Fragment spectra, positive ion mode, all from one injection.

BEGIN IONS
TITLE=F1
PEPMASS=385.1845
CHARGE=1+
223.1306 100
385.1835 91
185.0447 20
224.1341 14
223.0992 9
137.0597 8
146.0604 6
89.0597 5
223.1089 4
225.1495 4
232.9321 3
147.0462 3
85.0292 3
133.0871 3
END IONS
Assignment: Ion C17H30NaO8+, likely [M+Na]+ of C17H30O8; structure open. Class: Fatty Acyls. Estimated probability 0.97. RT 162 s.
Fragment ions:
- 89.0597: C4H9O2+
- 137.0597: C8H9O2+
- 185.0447: C8H9O5+
- 223.1306: C11H20NaO3+
- 385.1835: precursor

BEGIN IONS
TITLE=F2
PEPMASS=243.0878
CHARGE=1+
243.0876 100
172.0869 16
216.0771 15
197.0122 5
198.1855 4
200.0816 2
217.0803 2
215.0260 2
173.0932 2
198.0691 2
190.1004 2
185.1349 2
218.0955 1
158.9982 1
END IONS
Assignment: lumichrome, Cc1cc2nc3[nH]c(=O)[nH]c(=O)c3nc2cc1C or a close isomer (C12H10N4O2, [M+H]+). Class: Pteridines and derivatives. Estimated probability 0.94. RT 163 s.
Fragment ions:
- 172.0869: C10H10N3+ loss of C2HNO2
- 200.0816: C11H10N3O+ loss of HNCO
- 216.0771: C11H10N3O2+ loss of HCN
- 243.0876: precursor
Possible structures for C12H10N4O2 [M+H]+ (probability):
- lumichrome, Cc1cc2nc3[nH]c(=O)[nH]c(=O)c3nc2cc1C: 49%
- Cc1cc2nc3[nH]c(=O)c(=O)[nH]c3nc2cc1C: 3%
- 1,8-dimethylbenzo[g]pteridine-2,4-dione, Cc1ccc2nc3c(=O)[nH]c(=O)n(C)c3nc2c1: 3%
- something else: 45%

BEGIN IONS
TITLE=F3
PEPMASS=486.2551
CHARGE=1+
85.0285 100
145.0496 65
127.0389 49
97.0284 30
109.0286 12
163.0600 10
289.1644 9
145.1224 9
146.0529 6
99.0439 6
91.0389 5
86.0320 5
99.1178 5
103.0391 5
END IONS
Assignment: Ion C20H40NO12+, likely [M+NH4]+ of C20H36O12; structure open. Estimated probability 1.00. RT 165 s.
Fragment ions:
- 85.0285: C4H5O2+
- 91.0389: C3H7O3+
- 97.0284: C5H5O2+
- 99.0439: C5H7O2+
- 99.1178: C7H15+
- 103.0391: C4H7O3+
- 109.0286: C6H5O2+
- 127.0389: C6H7O3+
- 145.0496: C6H9O4+
- 145.1224: C8H17O2+
- 163.0600: C6H11O5+
- 289.1644: C14H25O6+

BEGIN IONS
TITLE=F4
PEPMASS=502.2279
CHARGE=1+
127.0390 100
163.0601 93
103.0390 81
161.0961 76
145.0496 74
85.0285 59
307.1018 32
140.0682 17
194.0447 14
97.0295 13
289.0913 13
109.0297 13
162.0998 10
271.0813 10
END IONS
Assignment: Ion C23H36NO11+, likely [M+NH4]+ of C23H32O11; structure open. Estimated probability 0.96. RT 166 s.
Fragment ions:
- 85.0285: C4H5O2+
- 103.0390: C4H7O3+
- 127.0390: C6H7O3+
- 145.0496: C6H9O4+
- 161.0961: C11H13O+
- 163.0601: C6H11O5+
- 194.0447: C9H8NO4+
- 271.0813: C12H15O7+
- 289.0913: C12H17O8+
- 307.1018: C12H19O9+

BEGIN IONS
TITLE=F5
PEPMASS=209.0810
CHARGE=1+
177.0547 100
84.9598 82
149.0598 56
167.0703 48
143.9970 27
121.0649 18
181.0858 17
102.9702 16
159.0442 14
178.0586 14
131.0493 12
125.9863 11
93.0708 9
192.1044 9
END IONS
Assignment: The ion is C11H13O4+. Estimated probability 0.95. RT 168 s.
Fragment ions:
- 93.0708: C7H9+
- 121.0649: C8H9O+ loss of C3H4O3
- 131.0493: C9H7O+ loss of C2H6O3
- 149.0598: C9H9O2+ loss of C2H4O2
- 159.0442: C10H7O2+ loss of CH6O2
- 167.0703: C9H11O3+ loss of C2H2O
- 177.0547: C10H9O3+ loss of CH4O
- 181.0858: C10H13O3+ loss of CO
Possible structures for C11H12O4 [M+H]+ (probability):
- Sinapaldehyde, COc1cc(C=CC=O)cc(OC)c1O: 8%
- Methyl ferulate, COC(=O)C=Cc1ccc(O)c(OC)c1: 8%
- something else: 84%

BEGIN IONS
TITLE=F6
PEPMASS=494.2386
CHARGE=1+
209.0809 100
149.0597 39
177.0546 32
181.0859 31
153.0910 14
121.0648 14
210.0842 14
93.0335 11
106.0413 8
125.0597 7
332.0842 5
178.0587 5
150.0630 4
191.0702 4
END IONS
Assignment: Ion C25H36NO9+, likely [M+NH4]+ of C25H32O9; structure open. Estimated probability 0.99. RT 169 s.
Fragment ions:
- 93.0335: C6H5O+
- 121.0648: C8H9O+
- 125.0597: C7H9O2+
- 149.0597: C9H9O2+
- 153.0910: C9H13O2+
- 177.0546: C10H9O3+
- 181.0859: C10H13O3+
- 191.0702: C11H11O3+
- 209.0809: C11H13O4+
Possible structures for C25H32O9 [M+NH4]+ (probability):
- COc1cc(C(OC(C)=O)C(C)Oc2c(OC)cc(C=CCO)cc2OC)cc(OC)c1OC: 12%
- something else: 88%

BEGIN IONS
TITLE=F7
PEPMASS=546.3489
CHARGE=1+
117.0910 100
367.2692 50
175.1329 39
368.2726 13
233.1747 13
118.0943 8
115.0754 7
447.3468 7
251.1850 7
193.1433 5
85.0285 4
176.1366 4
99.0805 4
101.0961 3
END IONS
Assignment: Ion C24H52NO12+, likely [M+NH4]+ of C24H48O12; structure open. Estimated probability 0.96. RT 169 s.
Fragment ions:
- 85.0285: C4H5O2+
- 115.0754: C6H11O2+
- 117.0910: C6H13O2+
- 175.1329: C9H19O3+
- 193.1433: C9H21O4+
- 233.1747: C12H25O4+
- 251.1850: C12H27O5+
- 367.2692: C18H39O7+
Possible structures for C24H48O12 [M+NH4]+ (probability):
- CC(CO)OCC(C)OCC(C)OCC(C)OCC(C)OCC(C)OC1OC(CO)C(O)C(O)C1O (in silico): 8%
- CC(O)COC(C)COC(C)COC(C)COC(C)COC(C)COC1OC(CO)C(O)C(O)C1O (in silico): 8%
- something else: 84%

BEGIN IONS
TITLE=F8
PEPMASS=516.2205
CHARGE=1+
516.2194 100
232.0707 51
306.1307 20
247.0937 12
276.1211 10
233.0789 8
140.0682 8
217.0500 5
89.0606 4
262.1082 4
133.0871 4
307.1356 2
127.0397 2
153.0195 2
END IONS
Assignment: Ion C25H35NNaO9+, likely [M+Na]+ of C25H35NO9; structure open. Class: Benzene and substituted derivatives. Estimated probability 0.91. RT 169 s.
Fragment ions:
- 89.0606: C4H9O2+
- 140.0682: C5H11NNaO2+
- 217.0500: C12H9O4+
- 232.0707: C11H13NaO4+•
- 233.0789: C11H14NaO4+
- 247.0937: C12H16NaO4+
- 262.1082: C14H16NO4+
- 276.1211: C13H19NNaO4+
- 306.1307: C14H21NNaO5+
- 516.2194: precursor
Possible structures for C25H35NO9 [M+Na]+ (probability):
- COc1cc(C(NCCO)C(CO)Oc2c(OC)cc(C=CCO)cc2OC)cc(OC)c1OC: 44%
- COc1cc(C(C(CO)Oc2c(OC)cc(C=CCO)cc2OC)N(C)CCO)cc(OC)c1O (in silico): 4%
- something else: 52%

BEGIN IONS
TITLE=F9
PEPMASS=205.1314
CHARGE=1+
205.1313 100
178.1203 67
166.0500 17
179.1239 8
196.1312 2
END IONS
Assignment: The ion is C10H18N2NaO+. Estimated probability 0.94. RT 173 s.
Fragment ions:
- 178.1203: C9H17NNaO+ loss of HCN
- 205.1313: precursor

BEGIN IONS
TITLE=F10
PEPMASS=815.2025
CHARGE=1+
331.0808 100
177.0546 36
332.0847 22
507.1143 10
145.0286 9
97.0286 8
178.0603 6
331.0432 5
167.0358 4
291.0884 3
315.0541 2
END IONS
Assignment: COc1cc(-c2cc(=O)c3c(O)cc(OC4OC(C(=O)O)C(O)C(O)C4OC4OC(COC(=O)C=Cc5ccc(O)cc5)C(O)C(O)C4O)cc3o2)cc(OC)c1O or a close isomer (C38H38O20, [M+H]+). Class: Flavonoids. Estimated probability 0.92. RT 183 s.
Fragment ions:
- 97.0286: C5H5O2+
- 145.0286: C9H5O2+
- 177.0546: C10H9O3+
- 331.0432: C16H11O8+
- 331.0808: C17H15O7+
- 507.1143: C23H23O13+

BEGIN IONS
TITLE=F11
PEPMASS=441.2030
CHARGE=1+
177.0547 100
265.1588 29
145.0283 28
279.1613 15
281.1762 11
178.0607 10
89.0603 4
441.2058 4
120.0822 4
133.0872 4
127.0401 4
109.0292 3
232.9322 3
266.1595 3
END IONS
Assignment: Formula C24H28N2O6, ion [M+H]+. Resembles Diferuloyl putrescine (COc1cc(C=CC(=O)NCCCCNC(=O)C=Cc2ccc(O)c(OC)c2)ccc1O) but not peak for peak; possibly an isomer. Compound class: Benzenoids / Phenols. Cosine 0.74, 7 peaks. RT 186 s.
Fragment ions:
- 145.0283: C9H5O2+
- 177.0547: C10H9O3+
- 265.1588: C19H21O+
- 441.2058: precursor

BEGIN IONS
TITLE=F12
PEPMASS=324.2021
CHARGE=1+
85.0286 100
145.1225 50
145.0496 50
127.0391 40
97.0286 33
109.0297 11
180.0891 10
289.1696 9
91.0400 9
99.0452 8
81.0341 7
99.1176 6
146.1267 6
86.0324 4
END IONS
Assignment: Ion C14H30NO7+, likely [M+NH4]+ of C14H26O7; structure open. Estimated probability 0.99. RT 186 s.
Fragment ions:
- 81.0341: C5H5O+
- 85.0286: C4H5O2+
- 91.0400: C3H7O3+
- 97.0286: C5H5O2+
- 99.1176: C7H15+
- 127.0391: C6H7O3+
- 145.0496: C6H9O4+
- 145.1225: C8H17O2+

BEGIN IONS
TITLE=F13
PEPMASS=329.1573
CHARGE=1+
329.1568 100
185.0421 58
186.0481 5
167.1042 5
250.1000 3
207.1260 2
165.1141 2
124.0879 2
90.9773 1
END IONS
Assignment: Ion C14H26NaO7+, likely [M+Na]+ of C14H26O7; structure open. Estimated probability 0.91. RT 187 s.
Fragment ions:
- 167.1042: C8H16NaO2+
- 185.0421: C6H10NaO5+
- 329.1568: precursor

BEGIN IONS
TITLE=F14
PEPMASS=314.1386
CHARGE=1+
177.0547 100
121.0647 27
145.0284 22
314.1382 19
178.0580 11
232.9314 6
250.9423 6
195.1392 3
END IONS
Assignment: The ion is C18H20NO4+. Class: Phenols. Estimated probability 1.00. RT 189 s.
Fragment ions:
- 121.0647: C8H9O+
- 145.0284: C9H5O2+
- 177.0547: C10H9O3+
- 314.1382: precursor

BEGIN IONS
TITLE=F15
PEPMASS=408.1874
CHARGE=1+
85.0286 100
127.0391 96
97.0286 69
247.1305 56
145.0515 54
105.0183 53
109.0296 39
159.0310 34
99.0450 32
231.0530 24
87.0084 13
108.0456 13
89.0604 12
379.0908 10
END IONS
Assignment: The ion is C17H30NO10+. Estimated probability 0.94. RT 192 s.
Fragment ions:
- 85.0286: C4H5O2+
- 87.0084: C3H3O3+
- 89.0604: C4H9O2+
- 97.0286: C5H5O2+
- 99.0450: C5H7O2+
- 105.0183: C3H5O4+
- 127.0391: C6H7O3+
- 159.0310: C9H5NO2+•

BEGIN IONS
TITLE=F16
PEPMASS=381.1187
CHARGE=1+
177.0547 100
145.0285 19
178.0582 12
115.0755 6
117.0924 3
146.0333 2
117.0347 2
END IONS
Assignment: The ion is C18H21O9+. Class: Cinnamic acids and derivatives. Estimated probability 0.96. RT 193 s.
Fragment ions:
- 115.0755: C6H11O2+
- 145.0285: C9H5O2+
- 177.0547: C10H9O3+

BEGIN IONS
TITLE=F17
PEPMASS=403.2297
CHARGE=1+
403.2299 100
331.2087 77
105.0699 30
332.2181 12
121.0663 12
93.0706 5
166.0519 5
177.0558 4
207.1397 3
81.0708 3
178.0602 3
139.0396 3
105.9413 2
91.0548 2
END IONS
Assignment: Ion C18H36NaO8+, likely [M+Na]+ of C18H36O8; structure open. Estimated probability 0.91. RT 197 s.
Fragment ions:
- 81.0708: C6H9+
- 93.0706: C7H9+
- 105.0699: C8H9+
- 331.2087: C15H32NaO6+ loss of C3H4O2
- 403.2299: precursor
Possible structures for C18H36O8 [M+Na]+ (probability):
- CCC(C)COCCOCCOCCOCCOCCOCCC(=O)O: 43%
- CCCCCOCCOCCOCCOCCOCCOCCC(=O)O: 28%
- CC(O)COC(C)COC(C)COC(C)COC(C)COCCC(=O)O: 3%
- something else: 26%

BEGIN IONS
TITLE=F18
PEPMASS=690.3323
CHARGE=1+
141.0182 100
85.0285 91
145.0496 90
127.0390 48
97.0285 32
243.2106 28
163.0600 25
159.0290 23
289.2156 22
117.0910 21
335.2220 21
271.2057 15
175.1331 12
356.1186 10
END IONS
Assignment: Ion C32H52NO15+, likely [M+NH4]+ of C32H48O15; structure open. Estimated probability 0.98. RT 198 s.
Fragment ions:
- 85.0285: C4H5O2+
- 97.0285: C5H5O2+
- 117.0910: C6H13O2+
- 127.0390: C6H7O3+
- 141.0182: C6H5O4+
- 145.0496: C6H9O4+
- 159.0290: C6H7O5+
- 163.0600: C6H11O5+
- 175.1331: C9H19O3+
- 243.2106: C18H27+
- 271.2057: C19H27O+
- 289.2156: C19H29O2+
- 335.2220: C20H31O4+
- 356.1186: C12H22NO11+

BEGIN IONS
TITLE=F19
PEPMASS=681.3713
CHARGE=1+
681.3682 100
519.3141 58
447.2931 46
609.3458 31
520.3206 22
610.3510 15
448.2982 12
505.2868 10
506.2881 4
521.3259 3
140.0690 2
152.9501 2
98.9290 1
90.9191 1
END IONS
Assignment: No annotation. RT 203 s.

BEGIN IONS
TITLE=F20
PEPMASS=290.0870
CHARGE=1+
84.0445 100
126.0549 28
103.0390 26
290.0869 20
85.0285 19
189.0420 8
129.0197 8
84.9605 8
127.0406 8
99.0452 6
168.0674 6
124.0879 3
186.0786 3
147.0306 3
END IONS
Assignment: Tentative composition C11H16NO8+. Estimated probability 0.51. RT 205 s.
Fragment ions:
- 84.0445: C4H6NO+
- 85.0285: C4H5O2+
- 103.0390: C4H7O3+
- 126.0549: C6H8NO2+
- 290.0869: precursor

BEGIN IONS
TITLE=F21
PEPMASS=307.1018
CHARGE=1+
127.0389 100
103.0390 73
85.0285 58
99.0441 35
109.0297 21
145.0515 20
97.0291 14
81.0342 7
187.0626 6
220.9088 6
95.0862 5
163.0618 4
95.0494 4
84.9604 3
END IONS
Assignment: The ion is C12H19O9+. Estimated probability 1.00. RT 205 s.
Fragment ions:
- 81.0342: C5H5O+
- 85.0285: C4H5O2+
- 95.0862: C7H11+
- 97.0291: C5H5O2+
- 99.0441: C5H7O2+
- 103.0390: C4H7O3+
- 127.0389: C6H7O3+
Possible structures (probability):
- CC(O)(CC(=O)O)CC(=O)OCC1OC(O)C(O)C(O)C1O as [M+H-H2O]+: 30%
- OCC1=CC(O)C(O)C(OC2C(CO)OC(O)C(O)C2O)O1 as [M+H-H2O]+: 4%
- CC(=O)OCC1OC(OC2COC(=O)C2)C(O)C(O)C1O as [M+H]+ (in silico): 4%
- something else: 62%

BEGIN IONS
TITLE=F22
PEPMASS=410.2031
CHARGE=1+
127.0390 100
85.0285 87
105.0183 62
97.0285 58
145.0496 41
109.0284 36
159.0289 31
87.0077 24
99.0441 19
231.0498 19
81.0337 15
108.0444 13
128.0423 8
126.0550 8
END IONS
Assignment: Ion C17H32NO10+, likely [M+NH4]+ of C17H28O10; structure open. Estimated probability 0.91. RT 205 s.
Fragment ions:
- 81.0337: C5H5O+
- 85.0285: C4H5O2+
- 87.0077: C3H3O3+
- 97.0285: C5H5O2+
- 99.0441: C5H7O2+
- 105.0183: C3H5O4+
- 109.0284: C6H5O2+
- 127.0390: C6H7O3+
- 145.0496: C6H9O4+
- 159.0289: C6H7O5+
Possible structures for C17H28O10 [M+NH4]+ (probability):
- CCCCCCCC(=O)OC1OC(COC(=O)CC(=O)O)C(O)C(O)C1O (in silico): 19%
- something else: 81%

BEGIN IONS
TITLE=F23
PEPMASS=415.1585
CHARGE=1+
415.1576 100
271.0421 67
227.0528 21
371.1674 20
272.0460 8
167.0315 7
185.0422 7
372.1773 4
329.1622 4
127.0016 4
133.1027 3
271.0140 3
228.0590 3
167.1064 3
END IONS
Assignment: Ion C17H28NaO10+, likely [M+Na]+ of C17H28O10; structure open. Estimated probability 0.93. RT 206 s.
Fragment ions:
- 167.0315: C6H8NaO4+
- 167.1064: C10H15O2+
- 185.0422: C6H10NaO5+
- 227.0528: C8H12NaO6+
- 271.0421: C9H12NaO8+
- 371.1674: C16H28NaO8+ loss of CO2
- 415.1576: precursor
Possible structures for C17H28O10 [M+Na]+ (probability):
- CCCCCCCC(=O)OC1OC(COC(=O)CC(=O)O)C(O)C(O)C1O (in silico): 19%
- something else: 81%

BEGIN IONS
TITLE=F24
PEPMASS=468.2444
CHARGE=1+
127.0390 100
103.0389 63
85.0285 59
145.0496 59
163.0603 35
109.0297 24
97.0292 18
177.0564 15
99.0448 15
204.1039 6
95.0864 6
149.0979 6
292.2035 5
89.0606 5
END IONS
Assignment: Ion C20H38NO11+, likely [M+NH4]+ of C20H34O11; structure open. Estimated probability 0.98. RT 206 s.
Fragment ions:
- 85.0285: C4H5O2+
- 89.0606: C4H9O2+
- 95.0864: C7H11+
- 97.0292: C5H5O2+
- 99.0448: C5H7O2+
- 103.0389: C4H7O3+
- 127.0390: C6H7O3+
- 145.0496: C6H9O4+
- 163.0603: C6H11O5+
- 177.0564: C13H7N+•

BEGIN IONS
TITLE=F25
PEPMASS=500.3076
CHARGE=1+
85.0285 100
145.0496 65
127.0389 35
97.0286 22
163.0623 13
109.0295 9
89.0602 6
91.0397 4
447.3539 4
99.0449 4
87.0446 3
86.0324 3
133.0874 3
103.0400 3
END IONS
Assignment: Ion C22H46NO11+, likely [M+NH4]+ of C22H42O11; structure open. Class: Fatty Acyls. Estimated probability 0.99. RT 208 s.
Fragment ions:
- 85.0285: C4H5O2+
- 89.0602: C4H9O2+
- 97.0286: C5H5O2+
- 127.0389: C6H7O3+
- 145.0496: C6H9O4+
- 163.0623: C9H9NO2+•
Possible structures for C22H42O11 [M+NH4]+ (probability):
- decyl beta-maltopyranoside, CCCCCCCCCCOC1OC(CO)C(OC2OC(CO)C(O)C(O)C2O)C(O)C1O: 10%
- CCCCCCCCCCOC1OC(CO)C(O)C(O)C1OC1OC(CO)C(O)C(O)C1O: 7%
- something else: 83%

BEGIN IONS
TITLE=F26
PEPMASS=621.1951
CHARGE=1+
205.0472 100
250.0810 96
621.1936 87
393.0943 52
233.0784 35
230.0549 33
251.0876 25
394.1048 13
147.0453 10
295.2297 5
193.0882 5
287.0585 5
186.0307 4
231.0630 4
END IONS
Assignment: Ion C31H34NaO12+, likely [M+Na]+ of C31H34O12; structure open. Estimated probability 0.98. RT 217 s.
Fragment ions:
- 205.0472: C9H10NaO4+
- 230.0549: C11H11NaO4+•
- 233.0784: C11H14NaO4+
- 250.0810: C11H15NaO5+•
- 393.0943: C20H18NaO7+
- 394.1048: C22H18O7+•
- 621.1936: precursor
Possible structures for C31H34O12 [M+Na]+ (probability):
- COc1cc(C(O)C(CO)Oc2c(OC)cc(C3Oc4c(O)cc(C=CC=O)cc4C3CO)cc2OC)cc(OC)c1O (in silico): 12%
- COc1cc(C(O)C(CO)Oc2c(OC)cc(C3Oc4c(OC)cc(C=CC(=O)O)cc4C3CO)cc2OC)ccc1O (in silico): 3%
- something else: 85%

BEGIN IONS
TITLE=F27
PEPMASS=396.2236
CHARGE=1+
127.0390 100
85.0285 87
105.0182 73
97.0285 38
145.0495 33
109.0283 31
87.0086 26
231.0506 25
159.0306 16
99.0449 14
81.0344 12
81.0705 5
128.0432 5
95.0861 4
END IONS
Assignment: Ion C17H34NO9+, likely [M+NH4]+ of C17H30O9; structure open. Class: Fatty Acyls. Estimated probability 1.00. RT 218 s.
Fragment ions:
- 81.0344: C5H5O+
- 81.0705: C6H9+
- 85.0285: C4H5O2+
- 87.0086: C3H3O3+
- 95.0861: C7H11+
- 97.0285: C5H5O2+
- 99.0449: C5H7O2+
- 105.0182: C3H5O4+
- 109.0283: C6H5O2+
- 127.0390: C6H7O3+
- 145.0495: C6H9O4+
- 159.0306: C9H5NO2+•
Possible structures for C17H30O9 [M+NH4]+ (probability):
- CCCCCCCCOC1OC(COC(=O)CC(=O)O)C(O)C(O)C1O (in silico): 17%
- something else: 83%

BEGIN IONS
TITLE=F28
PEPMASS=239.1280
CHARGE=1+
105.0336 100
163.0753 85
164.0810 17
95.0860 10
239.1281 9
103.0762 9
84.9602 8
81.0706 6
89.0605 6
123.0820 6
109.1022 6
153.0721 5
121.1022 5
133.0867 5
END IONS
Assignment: Ion C13H19O4+, likely [M+H]+ of C13H18O4; structure open. Estimated probability 0.93. RT 226 s.
Fragment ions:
- 81.0706: C6H9+
- 89.0605: C4H9O2+
- 95.0860: C7H11+
- 103.0762: C5H11O2+
- 105.0336: C7H5O+
- 133.0867: C6H13O3+
- 163.0753: C10H11O2+ loss of C3H8O2
- 239.1281: precursor
Possible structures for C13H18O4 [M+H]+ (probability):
- 2-[2-(2-methoxyethoxy)ethoxy]-1-phenylethanone, COCCOCCOCC(=O)c1ccccc1: 14%
- 1-(2-hydroxypropoxy)propan-2-yl benzoate, CC(O)COCC(C)OC(=O)c1ccccc1: 9%
- something else: 77%

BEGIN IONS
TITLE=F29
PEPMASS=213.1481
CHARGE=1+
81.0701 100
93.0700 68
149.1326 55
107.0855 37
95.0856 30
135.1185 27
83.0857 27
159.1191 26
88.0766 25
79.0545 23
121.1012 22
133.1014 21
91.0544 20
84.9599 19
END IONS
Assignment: The ion is C12H21O3+. Estimated probability 1.00. RT 226 s.
Fragment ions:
- 79.0545: C6H7+
- 81.0701: C6H9+
- 83.0857: C6H11+
- 91.0544: C7H7+
- 93.0700: C7H9+
- 95.0856: C7H11+
- 107.0855: C8H11+
- 121.1012: C9H13+ loss of C3H8O3
- 133.1014: C10H13+ loss of C2H8O3
- 149.1326: C11H17+ loss of CH2O2 + H2O

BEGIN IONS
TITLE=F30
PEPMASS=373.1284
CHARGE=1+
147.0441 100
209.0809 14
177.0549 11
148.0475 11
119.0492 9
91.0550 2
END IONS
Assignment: Ion C20H21O7+, likely [M+H]+ of C20H20O7; structure open. Estimated probability 0.90. RT 231 s.
Fragment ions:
- 119.0492: C8H7O+
- 147.0441: C9H7O2+
- 177.0549: C10H9O3+
- 209.0809: C11H13O4+

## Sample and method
Organism: Zea mays with Bacillus subtilis
Mass spectrometer: Q-Exactive
Preparation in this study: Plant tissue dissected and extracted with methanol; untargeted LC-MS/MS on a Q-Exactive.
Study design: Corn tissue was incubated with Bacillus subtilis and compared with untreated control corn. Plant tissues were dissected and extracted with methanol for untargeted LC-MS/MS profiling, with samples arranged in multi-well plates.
Extract: methanol
Material: corn plant tissue
Treatment: Bacillus subtilis inoculation
Dataset: Corn-Bacillus Interaction V
Tags: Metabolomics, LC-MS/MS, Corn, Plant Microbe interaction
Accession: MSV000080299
